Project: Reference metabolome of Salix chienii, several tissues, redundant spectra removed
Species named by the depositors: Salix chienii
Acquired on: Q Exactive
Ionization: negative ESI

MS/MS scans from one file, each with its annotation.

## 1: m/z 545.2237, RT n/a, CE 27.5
175.0246 999 C6H7O6-
115.0036 676 C4H3O4-
87.0087 316 C3H3O3-
71.0138 218 C3H3O2-
59.0137 182 C2H3O2-
96.9600 94
157.0141 72 C6H5O5-
139.0040 51
89.0241 48 C3H5O3-
99.0088 41 C4H3O3-
Precursor ion composition C25H37O13-; no structure assigned.

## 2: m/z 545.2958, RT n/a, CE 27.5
309.2068 999 C18H29O4-
197.1181 743 C11H17O3-
253.0926 474 C9H17O8-
145.0294 347 C9H5O2-
59.0137 302 C2H3O2-
291.1963 262 C18H27O3-
111.0814 154 C7H11O-
96.9601 151
71.0137 147 C3H3O2-
101.0244 139 C4H5O3-
Ion formula C27H45O11-; adduct and structure open. Estimated probability 0.96.

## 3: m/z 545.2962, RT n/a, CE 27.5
309.2068 999 C18H29O4-
197.1180 671 C11H17O3-
253.0925 478 C9H17O8-
291.1963 297 C18H27O3-
59.0137 215 C2H3O2-
191.0558 183 C7H11O6-
96.9600 153
111.0814 135 C7H11O-
101.0244 134 C4H5O3-
71.0137 130 C3H3O2-
Ion formula C27H45O11-; adduct and structure open. Estimated probability 0.96.

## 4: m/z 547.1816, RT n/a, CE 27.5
427.1391 999 C23H23O8-
167.0348 636 C8H7O4-
209.0453 319 C10H9O5-
125.0244 262 C6H5O3-
457.1501 221 C24H25O9-
123.0452 165 C7H7O2-
179.0346 131 C9H7O4-
81.0345 113 C5H5O-
59.0138 100 C2H3O2-
96.9601 97
Likely formula C27H32O12 ([M-H]-, ion C27H31O12-). Estimated probability 0.76.

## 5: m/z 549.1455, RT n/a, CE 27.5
125.0243 999 C6H5O3-
387.0927 436 C16H19O11-
287.0768 115 C12H15O8-
149.0242 102 C8H5O3-
83.0138 50 C4H3O2-
57.0344 47 C3H5O-
549.1458 40 precursor
Best ion formula, uncertain: C22H29O16-. Estimated probability 0.59.

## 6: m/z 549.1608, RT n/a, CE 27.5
125.0243 999 C6H5O3-
303.0505 860 C15H11O7-
285.0400 564 C15H9O6-
151.0035 310
153.0192 242 C7H5O4-
275.0558 206 C14H11O6-
177.0191 181 C9H5O4-
178.9984 164
149.0242 135 C8H5O3-
181.0139 126 C8H5O5-
Likely formula C26H30O13 ([M-H]-, ion C26H29O13-). Class: Flavonoids. Estimated probability 0.99.
Chance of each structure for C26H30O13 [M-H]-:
CCC(C)C(=O)OCC1OC(Oc2cc(O)c3c(c2)OC(c2ccc(O)c(O)c2)C(O)C3=O)C(O)C(O)C1O (in silico): 0.18
not listed: 0.82

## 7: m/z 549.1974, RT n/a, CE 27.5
161.0243 999 C9H5O3-
387.1656 775 C18H27O9-
549.1984 598 precursor
59.0138 509 C2H3O2-
133.0294 303 C8H5O2-
71.0138 146 C3H3O2-
89.0244 135 C3H5O3-
96.9600 115
101.0243 114 C4H5O3-
207.1024 83 C12H15O3-
Ion formula C27H33O12-; adduct and structure open. Class: Fatty Acyls. Estimated probability 1.00.

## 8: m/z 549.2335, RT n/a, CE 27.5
145.0294 999 C9H5O2-
549.2323 690 precursor
163.0399 331 C9H7O3-
117.0346 272 C8H5O-
119.0501 216 C8H7O-
59.0138 67 C2H3O2-
Likely formula C28H38O11 ([M-H]-, ion C28H37O11-). Estimated probability 0.98.

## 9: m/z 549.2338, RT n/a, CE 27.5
145.0294 999 C9H5O2-
549.2324 746 precursor
163.0399 307 C9H7O3-
117.0346 247 C8H5O-
119.0501 193 C8H7O-
59.0137 74 C2H3O2-
71.0138 43 C3H3O2-
Likely formula C28H38O11 ([M-H]-, ion C28H37O11-). Estimated probability 0.99.

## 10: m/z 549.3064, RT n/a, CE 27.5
549.3065 999 precursor
531.2963 63 C30H43O8-
487.3063 35 C29H43O6-
72.9931 28 C2HO3-
469.2948 23 C29H41O5-
59.0138 20 C2H3O2-
443.3173 18 C28H43O4-
459.3108 18 C28H43O5-
441.3027 17 C28H41O4-
87.0450 16 C4H7O2-
Best ion formula, uncertain: C30H45O9-. Estimated probability 0.89.

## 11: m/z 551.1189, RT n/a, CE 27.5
285.0399 999 C15H9O6-
551.1188 920 precursor
284.0323 719 C15H8O6-•
133.0294 86 C8H5O2-
151.0037 60
256.0372 57
151.0399 49 C8H7O3-
Likely formula C28H24O12 ([M-H]-, ion C28H23O12-). Estimated probability 0.99.
Chance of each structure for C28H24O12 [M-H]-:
O=C(OCC1OC(Oc2cc(O)c3c(=O)cc(-c4ccc(O)c(O)c4)oc3c2)C(O)C(O)C1O)c1ccccc1: 0.44
O=C(OC1C(Oc2cc(O)c3c(=O)cc(-c4ccc(O)c(O)c4)oc3c2)OC(CO)C(O)C1O)c1ccccc1 (in silico): 0.08
not listed: 0.48

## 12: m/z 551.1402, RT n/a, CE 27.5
193.0140 999 C9H5O5-
125.0244 976 C6H5O3-
551.1387 791 precursor
533.1295 586 C25H25O13-
283.0245 403
425.1082 324 C19H21O11-
151.0036 323
178.9984 322
165.0193 214 C8H5O4-
153.0192 212 C7H5O4-
Likely formula C25H28O14 ([M-H]-, ion C25H27O14-). Estimated probability 0.99.

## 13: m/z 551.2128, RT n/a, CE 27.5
225.1128 999 C12H17O4-
265.0713 850 C13H13O6-
163.0399 840 C9H7O3-
145.0293 823 C9H5O2-
119.0501 716 C8H7O-
551.2142 707 precursor
205.0503 532 C11H9O4-
161.0605 512 C10H9O2-
235.0608 402 C12H11O5-
405.1757 368 C18H29O10-
Ion formula C27H35O12-; adduct and structure open. Estimated probability 1.00.

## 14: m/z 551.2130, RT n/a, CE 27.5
225.1129 999 C12H17O4-
145.0295 832 C9H5O2-
551.2115 826 precursor
163.0400 813 C9H7O3-
265.0713 749 C13H13O6-
119.0502 714 C8H7O-
161.0606 631 C10H9O2-
205.0504 543 C11H9O4-
235.0609 409 C12H11O5-
405.1758 338 C18H29O10-
Ion formula C27H35O12-; adduct and structure open. Estimated probability 1.00.

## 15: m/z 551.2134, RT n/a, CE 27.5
59.0137 999 C2H3O2-
89.0244 905 C3H5O3-
71.0138 622 C3H3O2-
101.0244 430 C4H5O3-
119.0349 418 C4H7O4-
371.1494 305 C21H23O6-
113.0244 258 C5H5O3-
179.0559 213 C6H11O6-
73.0295 179 C3H5O2-
85.0294 150 C4H5O2-
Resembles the [M-H]- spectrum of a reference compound (CC(C)=CCc1cc(OC2OC(CO)C(O)C(O)C2O)cc(CC=C(C)C)c1C(O)C(=O)O, m/z 465.2130); the precursor differs by +C3H2O3. (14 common, 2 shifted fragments) Ion C27H35O12-, neutral C27H36O12. The formula is firmer than the structure.

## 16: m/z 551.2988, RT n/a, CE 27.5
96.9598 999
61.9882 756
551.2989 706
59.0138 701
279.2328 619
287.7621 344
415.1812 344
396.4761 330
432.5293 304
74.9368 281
No confident match or formula.

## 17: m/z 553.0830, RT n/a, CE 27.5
463.0874 999 C21H19O12-
300.0271 730 C15H8O7-•
88.9880 714 C2HO4-
301.0348 361 C15H9O7-
271.0244 337
255.0294 156
60.9930 138 CHO3-
151.0035 86
243.0298 71 C13H7O5-
464.0897 61
Likely formula C23H22O16 ([M-H]-, ion C23H21O16-). Estimated probability 0.73.

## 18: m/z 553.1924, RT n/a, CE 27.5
123.0451 999 C7H7O2-
229.0866 965 C14H13O3-
121.0295 298 C7H5O2-
211.0762 158 C14H11O2-
93.0345 54 C6H5O-
391.1386 54
230.0897 40
Likely formula C26H34O13 ([M-H]-, ion C26H33O13-). Estimated probability 0.98.

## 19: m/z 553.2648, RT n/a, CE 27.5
553.2651 999 precursor
59.0137 501 C2H3O2-
163.1127 364 C11H15O-
387.1656 274 C18H27O9-
183.1026 110 C10H15O3-
71.0138 77 C3H3O2-
61.9882 57
89.0244 49 C3H5O3-
139.1126 49 C9H15O-
101.0244 48 C4H5O3-
Ion formula C28H41O11-; adduct and structure open. Estimated probability 1.00.

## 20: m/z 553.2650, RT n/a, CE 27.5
553.2648 999 precursor
59.0137 565 C2H3O2-
387.1654 240 C18H27O9-
207.1024 110 C12H15O3-
183.1022 100 C10H15O3-
71.0137 87 C3H3O2-
101.0244 62 C4H5O3-
139.1127 61 C9H15O-
163.1127 61 C11H15O-
89.0244 59 C3H5O3-
Likely formula C28H42O11 ([M-H]-, ion C28H41O11-). Estimated probability 0.99.

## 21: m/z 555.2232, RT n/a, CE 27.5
507.2016 999 C29H31O8-
150.0321 855 C8H6O3-•
165.0555 639 C9H9O3-
195.0660 390 C10H11O4-
359.1494 311 C20H23O6-
149.0242 195 C8H5O3-
555.2247 169 precursor
344.1260 130 C19H20O6-•
209.1180 125 C12H17O3-
151.0401 111 C8H7O3-
Ion formula C30H35O10-; adduct and structure open. Estimated probability 0.99.

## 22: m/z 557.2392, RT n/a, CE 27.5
509.2173 999 C29H33O8-
165.0555 827 C9H9O3-
150.0321 710 C8H6O3-•
361.1651 589 C20H25O6-
149.0242 330 C8H5O3-
381.0972 307 C21H17O7-
195.0659 240 C10H11O4-
121.0294 230 C7H5O2-
122.0374 208 C7H6O2-•
133.0294 179 C8H5O2-
Ion formula C30H37O10-; adduct and structure open. Estimated probability 0.99.

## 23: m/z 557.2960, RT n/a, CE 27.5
59.0137 999 C2H3O2-
183.1024 223
61.9883 43
89.0243 43 C3H5O3-
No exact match. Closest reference: a known compound, C=C1C(OC2OC(CO)C(O)C(O)C2O)CC2C(C)(C)C(O)CCC2(C)C1CCC(C)=CCOC(=O)CC(=O)O ([M-H]- 569.2967), shifted by -12.0000 (-C). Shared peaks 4, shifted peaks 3. Ion C28H45O11-, neutral C28H46O11. The formula is firmer than the structure.

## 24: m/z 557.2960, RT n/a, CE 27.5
395.2431 999 C22H35O6-
125.0244 108 C6H5O3-
396.2465 70
351.2534 52 C21H35O4-
59.0137 50 C2H3O2-
81.0345 50 C5H5O-
Likely formula C28H46O11 ([M-H]-, ion C28H45O11-). Class: Fatty Acyls. Estimated probability 0.99.

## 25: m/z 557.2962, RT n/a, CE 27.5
59.0137 999 C2H3O2-
183.1024 251 C10H15O3-
331.1756 112 C16H27O7-
61.9883 88
161.0455 51 C6H9O5-
139.1128 44 C9H15O-
Best ion formula, uncertain: C28H45O11-. Estimated probability 0.66.

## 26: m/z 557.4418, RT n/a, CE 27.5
287.2224 999 C16H31O4-
557.4414 762 precursor
269.2119 58 C16H29O3-
288.2256 46
Best ion formula, uncertain: C32H61O7-. Class: Fatty Acyls. Estimated probability 0.87.

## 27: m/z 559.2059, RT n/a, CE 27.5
559.2056 999 precursor
80.9651 539 HO3S-
225.0071 160 C6H9O7S-
71.0138 126 C3H3O2-
94.9808 125 CH3O3S-
164.9860 97 C4H5O5S-
59.0137 93 C2H3O2-
96.9600 89 HO4S-
79.9573 82
89.0244 81 C3H5O3-
Likely formula C22H40O14S ([M-H]-, ion C22H39O14S-). Estimated probability 0.93.

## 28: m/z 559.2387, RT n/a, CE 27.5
125.0243 999 C6H5O3-
397.1858 763 C20H29O8-
559.2375 475 precursor
59.0137 149 C2H3O2-
83.0138 125 C4H3O2-
337.1651 115 C18H25O6-
57.0344 111 C3H5O-
96.9600 107
251.1646 101 C15H23O3-
81.0345 68 C5H5O-
Likely formula C26H40O13 ([M-H]-, ion C26H39O13-). Estimated probability 0.99.

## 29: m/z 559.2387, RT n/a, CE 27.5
125.0244 999 C6H5O3-
397.1859 786 C20H29O8-
559.2367 464 precursor
59.0137 214 C2H3O2-
83.0138 140 C4H3O2-
96.9600 123
57.0344 120 C3H5O-
337.1649 110 C18H25O6-
251.1651 92 C15H23O3-
71.0138 84 C3H3O2-
Likely formula C26H40O13 ([M-H]-, ion C26H39O13-). Estimated probability 0.99.

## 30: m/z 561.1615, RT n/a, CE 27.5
191.0560 999 C7H11O6-
93.0345 252 C6H5O-
369.0974 241 C20H17O7-
59.0138 212 C2H3O2-
96.9601 210
339.1235 129 C20H19O5-
351.0717 120 C16H15O9-
161.0245 112 C9H5O3-
133.0295 111 C8H5O2-
71.0138 101 C3H3O2-
Ion formula C27H29O13-; adduct and structure open. Estimated probability 0.99.
